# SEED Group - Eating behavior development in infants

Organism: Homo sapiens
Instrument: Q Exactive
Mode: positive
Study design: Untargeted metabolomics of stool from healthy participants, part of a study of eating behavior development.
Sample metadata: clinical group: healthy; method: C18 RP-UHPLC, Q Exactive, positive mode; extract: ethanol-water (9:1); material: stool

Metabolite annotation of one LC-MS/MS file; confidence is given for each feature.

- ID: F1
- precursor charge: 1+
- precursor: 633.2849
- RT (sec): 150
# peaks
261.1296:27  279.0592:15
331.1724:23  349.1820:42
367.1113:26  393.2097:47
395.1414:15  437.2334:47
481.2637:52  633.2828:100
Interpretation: Ion formula C27H42N6NaO10+; adduct and structure open. Another ion of the same compound would help confirm this.

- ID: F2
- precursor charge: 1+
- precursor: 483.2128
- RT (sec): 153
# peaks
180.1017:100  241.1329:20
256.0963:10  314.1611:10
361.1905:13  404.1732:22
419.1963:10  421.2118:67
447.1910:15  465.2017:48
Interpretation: Ion C26H31N2O7+, likely [M+H]+ of C26H30N2O7; structure open.
Assigned peaks: 465.2017 C26H29N2O6+ (loss of H2O); 447.1910 C26H27N2O5+ (loss of 2 H2O); 421.2118 C25H29N2O4+ (loss of CH2O3); 419.1963 C25H27N2O4+ (loss of CH2O2 + H2O); 404.1732 C24H24N2O4+•; 361.1905 C23H25N2O2+ (loss of C3H6O5); 314.1611 C15H24NO6+ (loss of C11H7NO); 256.0963 C15H14NO3+; 241.1329 C15H17N2O+; 180.1017 C10H14NO2+

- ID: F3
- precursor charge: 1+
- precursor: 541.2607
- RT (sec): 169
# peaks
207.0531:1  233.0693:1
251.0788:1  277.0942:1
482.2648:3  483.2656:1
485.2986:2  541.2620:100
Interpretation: Not annotated.

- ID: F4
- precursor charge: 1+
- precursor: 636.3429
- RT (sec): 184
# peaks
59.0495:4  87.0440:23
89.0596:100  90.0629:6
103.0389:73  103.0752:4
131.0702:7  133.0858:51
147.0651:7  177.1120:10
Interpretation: Ion C26H54NO16+, likely [M+NH4]+ of C26H50O16; structure open. Class: Carboxylic acids and derivatives.
Assigned peaks: 177.1120 C8H17O4+; 147.0651 C6H11O4+; 131.0702 C6H11O3+; 103.0389 C4H7O3+; 89.0596 C4H9O2+; 87.0440 C4H7O2+; 59.0495 C3H7O+
Structure candidates for C26H50O16 [M+NH4]+, most likely first: 0.09 O=C(COCCOCC(=O)OCCOCCOCCOCCOCCO)OCCOCCOCCOCCOCCO (in silico); 0.03 O=C(COCCOCCOCCOCCOCCO)OCCOC(=O)COCCOCCOCCOCCOCCO (in silico); 0.88 not listed

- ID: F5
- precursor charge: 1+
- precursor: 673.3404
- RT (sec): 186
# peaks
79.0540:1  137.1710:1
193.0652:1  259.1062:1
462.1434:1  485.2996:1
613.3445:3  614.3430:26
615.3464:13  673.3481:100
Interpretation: Not annotated.

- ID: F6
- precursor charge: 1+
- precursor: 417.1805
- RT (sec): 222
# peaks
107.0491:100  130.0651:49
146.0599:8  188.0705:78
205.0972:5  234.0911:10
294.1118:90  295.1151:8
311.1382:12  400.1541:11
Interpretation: Ion C25H25N2O4+, likely [M+H]+ of C25H24N2O4; structure open.
Assigned peaks: 400.1541 C25H22NO4+ (loss of NH3); 311.1382 C18H19N2O3+ (loss of C7H6O); 294.1118 C18H16NO3+ (loss of C7H9NO); 234.0911 C16H12NO+ (loss of C9H13NO3); 205.0972 C11H13N2O2+; 188.0705 C11H10NO2+; 146.0599 C9H8NO+; 130.0651 C9H8N+; 107.0491 C7H7O+

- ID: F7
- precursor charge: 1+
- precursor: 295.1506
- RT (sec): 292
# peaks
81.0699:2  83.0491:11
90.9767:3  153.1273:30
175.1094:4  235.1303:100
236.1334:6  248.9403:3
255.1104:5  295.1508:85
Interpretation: Ion C14H24NaO5+, likely [M+Na]+ of C14H24O5; structure open.
Assigned peaks: 295.1508 C14H24NaO5+ precursor; 235.1303 C12H20NaO3+ (loss of C2H4O2); 153.1273 C10H17O+ (loss of C4H7NaO4); 83.0491 C5H7O+
Structure candidates for C14H24O5 [M+Na]+, most likely first: 0.32 CC(=O)OC1CC(C(C)(C)O)C(OC(C)=O)CC1C; 0.05 CC(=O)OCC(C)C1OCC(OC(C)=O)C(C)C1C; 0.05 CCC1(C(C)C)OC(OC(C)=O)C(OC(C)=O)C1C; 0.04 [(3R,4S)-2-acetyloxy-4,5,5-triethyloxolan-3-yl] acetate, CCC1C(OC(C)=O)C(OC(C)=O)OC1(CC)CC; 0.54 not listed

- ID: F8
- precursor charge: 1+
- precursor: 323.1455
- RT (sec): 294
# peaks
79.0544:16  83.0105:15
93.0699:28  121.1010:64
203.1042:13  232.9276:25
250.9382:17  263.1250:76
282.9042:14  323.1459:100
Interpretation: Ion C15H24NaO6+, likely [M+Na]+ of C15H24O6; structure open.
Assigned peaks: 323.1459 C15H24NaO6+ precursor; 263.1250 C13H20NaO4+ (loss of C2H4O2); 203.1042 C11H16NaO2+ (loss of C4H8O4); 121.1010 C9H13+; 93.0699 C7H9+; 83.0105 C2H4NaO2+; 79.0544 C6H7+

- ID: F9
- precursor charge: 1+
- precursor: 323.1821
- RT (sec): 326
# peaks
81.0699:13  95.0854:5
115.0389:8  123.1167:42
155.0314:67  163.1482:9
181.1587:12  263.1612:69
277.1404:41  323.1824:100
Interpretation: Ion C16H28NaO5+, likely [M+Na]+ of C16H28O5; structure open.
Assigned peaks: 323.1824 C16H28NaO5+ precursor; 277.1404 C14H22NaO4+ (loss of C2H6O); 263.1612 C14H24NaO3+ (loss of C2H4O2); 181.1587 C12H21O+ (loss of C4H7NaO4); 163.1482 C12H19+ (loss of C4H9NaO5); 155.0314 C5H8NaO4+ (loss of C11H20O); 123.1167 C9H15+; 115.0389 C5H7O3+; 95.0854 C7H11+; 81.0699 C6H9+

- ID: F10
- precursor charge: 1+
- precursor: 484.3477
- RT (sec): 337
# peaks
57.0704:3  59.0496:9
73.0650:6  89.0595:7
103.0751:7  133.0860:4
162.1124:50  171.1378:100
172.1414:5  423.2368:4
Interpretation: Ion formula C23H50NO9+; adduct and structure open.
Assigned peaks: 171.1378 C10H19O2+; 162.1124 C7H16NO3+; 103.0751 C5H11O2+; 89.0595 C4H9O2+; 73.0650 C4H9O+; 59.0496 C3H7O+

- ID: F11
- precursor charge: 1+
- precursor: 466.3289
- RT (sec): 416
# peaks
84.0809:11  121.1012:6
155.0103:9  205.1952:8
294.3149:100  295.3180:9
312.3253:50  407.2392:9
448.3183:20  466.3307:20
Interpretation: Ion C23H49NO6P+, likely [M+H]+ of C23H48NO6P; structure open. Class: Glycerophospholipids.
Assigned peaks: 466.3307 C23H49NO6P+ precursor; 448.3183 C23H47NO5P+ (loss of H2O); 312.3253 C20H42NO+ (loss of C3H7O5P); 294.3149 C20H40N+ (loss of C3H9O6P); 205.1952 C15H25+; 155.0103 C3H8O5P+; 121.1012 C9H13+; 84.0809 C5H10N+

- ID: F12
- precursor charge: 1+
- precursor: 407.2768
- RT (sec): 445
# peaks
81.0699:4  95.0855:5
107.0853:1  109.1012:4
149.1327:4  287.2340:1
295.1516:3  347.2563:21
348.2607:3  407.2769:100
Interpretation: Ion C22H40NaO5+, likely [M+Na]+ of C22H40O5; structure open.
Assigned peaks: 407.2769 C22H40NaO5+ precursor; 347.2563 C20H36NaO3+ (loss of C2H4O2); 295.1516 C14H24NaO5+ (loss of C8H16); 287.2340 C18H32NaO+ (loss of C4H8O4); 149.1327 C11H17+; 109.1012 C8H13+; 107.0853 C8H11+; 95.0855 C7H11+; 81.0699 C6H9+

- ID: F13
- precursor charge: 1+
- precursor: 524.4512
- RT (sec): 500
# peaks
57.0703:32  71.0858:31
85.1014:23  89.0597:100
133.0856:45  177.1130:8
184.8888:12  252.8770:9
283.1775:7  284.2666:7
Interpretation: Ion C28H62NO7+, likely [M+NH4]+ of C28H58O7; structure open. Class: Organooxygen compounds.
Assigned peaks: 85.1014 C6H13+; 71.0858 C5H11+; 57.0703 C4H9+
Structure candidates for C28H58O7 [M+NH4]+, most likely first: 0.49 CCCCCCCCCCCCCCCCOCCOCCOCCOCCOCCOCCO; 0.51 not listed

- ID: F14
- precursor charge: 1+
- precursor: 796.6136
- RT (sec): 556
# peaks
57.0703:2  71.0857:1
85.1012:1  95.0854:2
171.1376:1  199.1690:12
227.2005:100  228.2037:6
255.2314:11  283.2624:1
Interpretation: Ion C42H86NO12+, likely [M+NH4]+ of C42H82O12; structure open.
Assigned peaks: 255.2314 C16H31O2+; 227.2005 C14H27O2+; 199.1690 C12H23O2+
Structure candidates for C42H82O12 [M+NH4]+, most likely first: 0.44 CCCCCCCCCCCC(=O)OCCOCCOCCOCCOCCOCCOCCOCCOCCOC(=O)CCCCCCCCCCC; 0.06 CCCCCCCCCCCCCC(=O)OCCOCCOCCOCCOCCOCCOCCOCCOCCOC(=O)CCCCCCCCC (in silico); 0.50 not listed
